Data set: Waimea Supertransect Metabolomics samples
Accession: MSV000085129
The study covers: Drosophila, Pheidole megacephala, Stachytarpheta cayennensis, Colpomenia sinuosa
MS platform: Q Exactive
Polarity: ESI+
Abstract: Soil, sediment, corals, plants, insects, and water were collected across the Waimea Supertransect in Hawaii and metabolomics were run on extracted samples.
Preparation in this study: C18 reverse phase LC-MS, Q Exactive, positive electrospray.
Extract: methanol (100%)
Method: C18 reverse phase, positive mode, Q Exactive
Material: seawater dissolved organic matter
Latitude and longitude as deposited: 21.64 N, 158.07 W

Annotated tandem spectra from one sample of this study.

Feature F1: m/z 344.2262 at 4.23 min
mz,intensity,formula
79.0550,23,C6H7+
81.0706,35,C6H9+
91.0549,25,C7H7+
93.0706,31,C7H9+
95.0861,29,C7H11+
97.0113,35,C5H5S+
107.0861,32,C8H11+
109.1018,31,C8H13+
121.1017,21,C9H13+
133.1015,32,C10H13+
157.1016,21,C12H13+
167.0890,22,C10H15S+
327.2006,52,C18H31O3S+
344.2251,100,precursor
Annotation: Tentative composition C18H34NO3S+. (p = 0.87)

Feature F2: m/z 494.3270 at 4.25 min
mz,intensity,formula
86.0971,30,C5H12N+
391.2273,14,C26H31O3+
409.2379,100,C26H33O4+
494.3278,11,precursor
Annotation: Level 4: C31H44NO4+.

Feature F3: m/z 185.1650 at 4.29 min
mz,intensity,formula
84.9604,4,
86.0971,100,C5H12N+
107.0860,3,
112.0762,49,C6H10NO+
114.9567,6,
115.9645,3,
116.9723,6,
117.9801,6,
185.1651,34,precursor
Annotation: Composition C10H21N2O+; not identified further. (p = 1.00)

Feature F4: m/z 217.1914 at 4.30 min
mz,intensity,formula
86.0971,7,C5H12N+
87.1005,5,
100.0763,12,C5H10NO+
128.1073,3,
129.1109,5,
130.1593,7,C8H20N+
156.1386,100,C9H18NO+
171.1213,10,
200.1649,9,C11H22NO2+
217.1914,13,precursor
Annotation: C11H25N2O2+; most likely C11H24N2O2 as [M+H]+. No structure assigned. (p = 0.96)

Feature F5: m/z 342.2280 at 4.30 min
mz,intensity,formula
85.0291,8,C4H5O2+
109.1017,11,C8H13+
140.1073,14,C8H14NO+
154.1229,100,C9H16NO+
172.1334,28,C9H18NO2+
261.1850,10,C17H25O2+
279.1596,6,C16H23O4+
282.2064,11,
306.2072,11,C18H28NO3+
307.1545,9,
307.1916,6,C18H27O4+
324.0583,6,
324.2172,13,C18H30NO4+
325.1646,7,
Annotation: C18H32NO5+; most likely C18H31NO5 as [M+H]+. No structure assigned. (p = 0.87)

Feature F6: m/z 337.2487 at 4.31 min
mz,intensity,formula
273.2327,14,C18H29N2+
301.2279,100,C19H29N2O+
319.2384,65,C19H31N2O2+
337.2489,89,precursor
Annotation: C19H33N2O3+; most likely C19H32N2O3 as [M+H]+. No structure assigned. (p = 0.75).
Candidates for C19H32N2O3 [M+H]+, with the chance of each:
CCCCCC(O)C=CC1C2CC(NN2)C1C=CCCCC(=O)O, p=27%
11-hydroxy-4-(1H-pyrrol-2-ylamino)pentadec-2-enoic acid, CCCCC(O)CCCCCCC(C=CC(=O)O)Nc1ccc[nH]1, p=9%
8-(5-octyl-2-oxoimidazol-4-yl)octanoic acid, CCCCCCCCC1=NC(=O)N=C1CCCCCCCC(=O)O, p=6%
not listed, p=58%

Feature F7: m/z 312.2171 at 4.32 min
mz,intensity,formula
86.0607,100,C4H8NO+
93.0705,18,C7H9+
95.0861,27,C7H11+
98.0606,86,C5H8NO+
112.0762,48,C6H10NO+
120.0892,35,
140.1072,44,C8H14NO+
154.1228,27,C9H16NO+
158.1178,26,C8H16NO2+
167.1023,21,
209.1540,21,C13H21O2+
259.1709,27,C17H23O2+
277.1814,24,C17H25O3+
294.2071,71,C17H28NO3+
Annotation: Composition C17H30NO4+; not identified further. (p = 0.94)

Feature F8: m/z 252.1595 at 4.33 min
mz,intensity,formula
96.0449,4,
110.0605,6,C6H8NO+
122.0603,21,C7H8NO+
206.1541,9,C13H20NO+
216.1385,20,C14H18NO+
234.1490,100,C14H20NO2+
252.1593,7,precursor
Annotation: C14H22NO3+; most likely C14H21NO3 as [M+H]+. No structure assigned. (p = 0.97)

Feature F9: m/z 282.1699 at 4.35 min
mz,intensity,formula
120.0812,18,C8H10N+
136.1122,4,
162.0916,6,C10H12NO+
164.1073,41,C10H14NO+
176.1072,18,C11H14NO+
182.1179,85,C10H16NO2+
190.0865,84,
194.1179,7,C11H16NO2+
208.0972,88,C11H14NO3+
218.1539,8,
236.1648,100,C14H22NO2+
246.1495,6,C15H20NO2+
264.1597,27,C15H22NO3+
282.1704,62,precursor
Annotation: Composition C15H24NO4+; not identified further. (p = 1.00)

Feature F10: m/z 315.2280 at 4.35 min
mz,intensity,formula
81.0705,4,
88.0400,3,
93.0706,4,C7H9+
95.0861,5,C7H11+
114.0916,7,C6H12NO+
142.0865,24,C7H12NO2+
144.1022,7,C7H14NO2+
200.1649,100,C11H22NO2+
271.2014,5,
297.2183,4,C16H29N2O3+
315.2272,7,precursor
Annotation: C16H31N2O4+; most likely C16H30N2O4 as [M+H]+. No structure assigned. (p = 0.84)

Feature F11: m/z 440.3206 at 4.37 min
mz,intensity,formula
93.0705,4,
97.0654,21,C6H9O+
99.0447,4,
107.0860,4,
115.0758,100,C6H11O2+
117.0915,33,C6H13O2+
121.1016,3,
133.1015,3,
135.0807,7,C9H11O+
173.1178,8,C9H17O3+
173.1652,5,
175.1331,14,C9H19O3+
231.1585,4,
233.1746,5,
Annotation: C21H46NO8+; most likely C21H42O8 as [M+NH4]+. No structure assigned. Likely class: Organooxygen compounds. (p = 0.94)

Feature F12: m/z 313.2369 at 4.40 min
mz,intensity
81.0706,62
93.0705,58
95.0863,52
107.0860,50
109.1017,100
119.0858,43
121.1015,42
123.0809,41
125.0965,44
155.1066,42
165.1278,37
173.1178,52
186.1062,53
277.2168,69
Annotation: Not annotated.

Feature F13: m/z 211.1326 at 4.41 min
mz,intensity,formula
81.0706,71,C6H9+
85.0655,56,C5H9O+
93.0706,41,C7H9+
95.0862,100,C7H11+
105.0704,37,C8H9+
107.0861,48,C8H11+
119.0860,60,C9H11+
133.1015,43,C10H13+
135.1172,48,C10H15+
147.1171,54,C11H15+
151.1120,45,C10H15O+
175.1482,39,
193.1230,41,C12H17O2+
193.1595,37,
Annotation: Composition C12H19O3+; not identified further. (p = 1.00)

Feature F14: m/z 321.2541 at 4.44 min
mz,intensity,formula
275.2484,17,C18H31N2+
303.2433,100,C19H31N2O+
321.2542,80,precursor
Annotation: Composition C19H33N2O2+; not identified further. (p = 0.99)

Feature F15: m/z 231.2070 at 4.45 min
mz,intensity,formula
100.0762,12,C5H10NO+
130.1594,6,C8H20N+
156.1385,100,C9H18NO+
214.1804,19,C12H24NO2+
231.2070,20,precursor
Annotation: C12H27N2O2+; most likely C12H26N2O2 as [M+H]+. No structure assigned. (p = 0.92)

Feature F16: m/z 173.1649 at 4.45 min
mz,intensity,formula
100.0762,4,
117.1027,19,C5H13N2O+
130.1594,100,C8H20N+
131.0858,5,
145.1015,4,
156.1385,11,C9H18NO+
173.1649,72,precursor
Annotation: Composition C9H21N2O+; not identified further. Likely class: Organic carbonic acids and derivatives. (p = 1.00)

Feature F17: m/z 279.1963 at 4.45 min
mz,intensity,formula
81.0706,30,C6H9+
93.0705,25,C7H9+
95.0862,28,C7H11+
107.0860,31,C8H11+
109.0653,22,C7H9O+
119.0859,26,C9H11+
121.1014,22,C9H13+
133.1015,24,C10H13+
135.0807,23,C9H11O+
149.0962,22,C10H13O+
159.1170,23,C12H15+
261.1497,24,
261.1855,100,C17H25O2+
279.1968,46,precursor
Annotation: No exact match. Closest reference: 8-[3-oxo-2-[(E)-pent-2-enyl]cyclopenten-1-yl]octanoic acid, CCC=CCC1=C(CCCCCCCC(=O)O)CCC1=O ([M+H]+ 293.2111), shifted by -14.0157 (-CH2). Ion C17H27O3+, neutral C17H26O3. Likely change: one CH2 fewer (demethylated form or lower homolog). The formula is firmer than the structure.

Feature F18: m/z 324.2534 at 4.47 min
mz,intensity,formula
81.0705,5,C6H9+
93.0705,5,C7H9+
95.0861,5,C7H11+
107.0860,7,C8H11+
119.0859,5,C9H11+
135.0806,4,C9H11O+
163.1119,6,C11H15O+
165.1276,7,C11H17O+
177.1276,5,C12H17O+
261.2215,18,C18H29O+
271.2057,7,
288.2338,5,C19H30NO+
289.2163,100,C19H29O2+
306.2430,37,C19H32NO2+
Annotation: Composition C19H34NO3+; not identified further. (p = 1.00)

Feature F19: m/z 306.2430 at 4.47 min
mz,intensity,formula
81.0706,6,C6H9+
93.0705,6,C7H9+
95.0861,7,C7H11+
105.0705,5,C8H9+
107.0860,8,C8H11+
121.0651,5,C8H9O+
135.0808,5,C9H11O+
163.1119,7,C11H15O+
165.1276,6,C11H17O+
177.1276,5,C12H17O+
261.2216,21,C18H29O+
271.2067,7,C19H27O+
289.2164,100,C19H29O2+
306.2431,23,precursor
Annotation: Composition C19H32NO2+; not identified further. (p = 0.97) Co-elutes with F18, which gives this ion as a fragment: possibly formed in the source.

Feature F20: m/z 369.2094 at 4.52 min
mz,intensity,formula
81.0706,50,C6H9+
85.0655,39,C5H9O+
93.0705,77,C7H9+
95.0861,57,C7H11+
105.0703,43,C8H9+
107.0860,53,C8H11+
111.0268,100,C6H7S+
119.0858,61,C9H11+
121.1016,90,C9H13+
131.0859,34,C10H11+
133.1013,62,C10H13+
145.1014,45,C11H13+
159.1171,36,C12H15+
369.2132,77,precursor
Annotation: Tentative composition C20H33O4S+. (p = 0.81)

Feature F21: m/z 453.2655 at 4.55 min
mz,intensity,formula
81.0706,62,C6H9+
93.0705,96,C7H9+
95.0861,62,C7H11+
99.0268,43,
105.0702,47,C8H9+
107.0861,44,C8H11+
111.0267,51,
119.0860,49,C9H11+
121.1015,100,C9H13+
133.1015,65,C10H13+
145.1015,54,C11H13+
147.1172,44,C11H15+
159.1170,62,C12H15+
435.2577,46,
Annotation: Best formula C28H36O5 as [M+H]+; not identified further.

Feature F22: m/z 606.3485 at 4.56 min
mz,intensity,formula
87.0446,32,C4H7O2+
89.0604,17,C4H9O2+
103.0396,100,C4H7O3+
131.0709,11,C6H11O3+
133.0864,12,C6H13O3+
147.0444,39,C9H7O2+
147.0656,10,C6H11O4+
213.1279,9,C15H17O+
231.1385,57,C15H19O2+
275.1646,33,C17H23O3+
319.1905,18,
363.2181,14,
525.3058,13,
571.3126,30,C29H47O11+
Annotation: C29H52NO12+; most likely C29H48O12 as [M+NH4]+. No structure assigned. (p = 0.93)

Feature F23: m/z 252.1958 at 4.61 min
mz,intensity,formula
84.0815,34,C5H10N+
86.0971,72,C5H12N+
112.0762,16,C6H10NO+
121.1015,6,C9H13+
152.1048,11,
224.2012,15,C14H26NO+
234.1862,7,C15H24NO+
252.1967,100,precursor
Annotation: Composition C15H26NO2+; not identified further. (p = 1.00)

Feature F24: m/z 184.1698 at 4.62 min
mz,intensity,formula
86.0972,1,C5H12N+
100.1127,2,C6H14N+
110.0969,6,C7H12N+
112.1125,20,C7H14N+
124.1125,1,C8H14N+
128.1073,10,C7H14NO+
142.1228,1,C8H16NO+
166.1592,3,C11H20N+
184.1699,100,precursor
Annotation: C11H22NO+; most likely C11H21NO as [M+H]+. No structure assigned. (p = 0.97)

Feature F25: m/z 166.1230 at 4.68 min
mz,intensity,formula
110.0605,60,C6H8NO+
123.0682,17,C7H9NO+•
124.0759,4,C7H10NO+
166.1228,100,precursor
Annotation: Composition C10H16NO+; not identified further. (p = 1.00)

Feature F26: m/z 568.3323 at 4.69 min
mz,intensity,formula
81.0706,6,C6H9+
87.0448,4,
89.0604,28,C4H9O2+
99.0446,100,C5H7O2+
99.0810,6,C6H11O+
133.0862,16,C6H13O3+
143.0703,3,
177.1122,5,C8H17O4+
313.1654,7,
357.1906,4,
Annotation: C26H50NO12+; most likely C26H46O12 as [M+NH4]+. No structure assigned. (p = 0.98)

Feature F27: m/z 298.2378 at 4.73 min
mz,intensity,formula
86.0971,78,C5H12N+
93.0706,3,
95.0862,4,
109.0654,12,C7H9O+
112.0763,4,
119.0495,3,
130.1593,6,C8H20N+
166.1227,3,
167.1434,10,C11H19O+
182.1542,5,C11H20NO+
195.1384,11,C12H19O2+
222.1857,39,C14H24NO+
280.2275,100,C17H30NO2+
298.2405,23,precursor
Annotation: Composition C17H32NO3+; not identified further. (p = 0.99)

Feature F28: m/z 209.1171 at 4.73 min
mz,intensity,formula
93.0705,23,C7H9+
105.0705,14,C8H9+
107.0861,22,C8H11+
111.0445,30,C6H7O2+
121.0652,48,C8H9O+
121.1015,14,C9H13+
123.0444,19,C7H7O2+
145.1014,48,C11H13+
149.0599,14,C9H9O2+
151.0756,16,C9H11O2+
163.1120,100,C11H15O+
173.0963,16,C12H13O+
191.1069,41,C12H15O2+
209.1175,14,precursor
Annotation: Composition C12H17O3+; not identified further. (p = 0.99)

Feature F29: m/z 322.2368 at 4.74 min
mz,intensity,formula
91.0549,16,C7H7+
93.0705,100,C7H9+
105.0704,23,C8H9+
109.1016,19,C8H13+
131.0858,32,C10H11+
133.1015,83,C10H13+
143.0858,17,C11H11+
145.1014,26,C11H13+
151.1120,44,C10H15O+
167.1306,23,
168.1384,16,C10H18NO+
172.1334,17,C9H18NO2+
269.1904,18,C19H25O+
287.2012,21,C19H27O2+
Annotation: Composition C19H32NO3+; not identified further. (p = 0.99)

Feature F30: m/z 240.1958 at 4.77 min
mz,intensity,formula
81.0706,18,C6H9+
86.0971,20,C5H12N+
93.0706,6,C7H9+
95.0861,32,C7H11+
107.0861,6,C8H11+
109.1017,12,C8H13+
121.1016,13,C9H13+
130.1595,9,C8H20N+
135.1171,4,C10H15+
177.1638,4,C13H21+
187.1484,8,C14H19+
212.2011,100,C13H26NO+
223.1700,6,C14H23O2+
240.1961,65,precursor
Annotation: Tentative composition C14H26NO2+. (p = 0.81)

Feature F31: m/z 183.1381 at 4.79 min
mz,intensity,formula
81.0706,8,C6H9+
91.0548,9,C7H7+
93.0705,100,C7H9+
95.0497,4,C6H7O+
95.0861,7,C7H11+
105.0704,10,C8H9+
107.0860,6,C8H11+
109.1017,4,C8H13+
123.0809,5,C8H11O+
123.1172,9,C9H15+
125.0964,74,C8H13O+
133.1014,50,C10H13+
151.1120,19,C10H15O+
165.1277,4,
Annotation: Composition C11H19O2+; not identified further. (p = 1.00)

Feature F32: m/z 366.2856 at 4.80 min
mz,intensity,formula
81.0706,19,C6H9+
93.0705,9,C7H9+
97.0656,9,C6H9O+
99.0811,34,C6H11O+
101.0966,10,C6H13O+
115.0758,37,C6H11O2+
117.0915,14,C6H13O2+
129.0186,16,C5H5O4+
133.1016,9,C10H13+
157.1226,100,C9H17O2+
175.1332,7,C9H19O3+
191.1431,7,C13H19O+
313.1644,13,
349.2590,20,C18H37O6+
Annotation: C18H40NO6+; most likely C18H36O6 as [M+NH4]+. No structure assigned. (p = 0.89).
Candidates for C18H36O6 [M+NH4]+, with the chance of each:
CC1COC(C)COC(C)COC(C)COC(C)COC(C)CO1, p=7%
1,5,9,13,17,21-hexaoxacyclotetracosane, C1COCCCOCCCOCCCOCCCOCCCOC1, p=4%
C=CCOCC(C)OCC(C)OCC(C)OCC(C)OCC(C)O, p=4%
not listed, p=85%

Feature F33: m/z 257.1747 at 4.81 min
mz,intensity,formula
81.0706,12,C6H9+
85.0655,13,C5H9O+
93.0705,9,C7H9+
95.0861,11,C7H11+
99.0446,100,C5H7O2+
111.0809,17,C7H11O+
121.1015,14,C9H13+
147.1170,9,C11H15+
161.1327,20,C12H17+
179.1433,24,C12H19O+
189.1276,10,C13H17O+
207.1383,15,C13H19O2+
211.1695,9,C13H23O2+
239.1643,42,C14H23O3+
Annotation: C14H25O4+; most likely C14H24O4 as [M+H]+. No structure assigned. (p = 0.96)
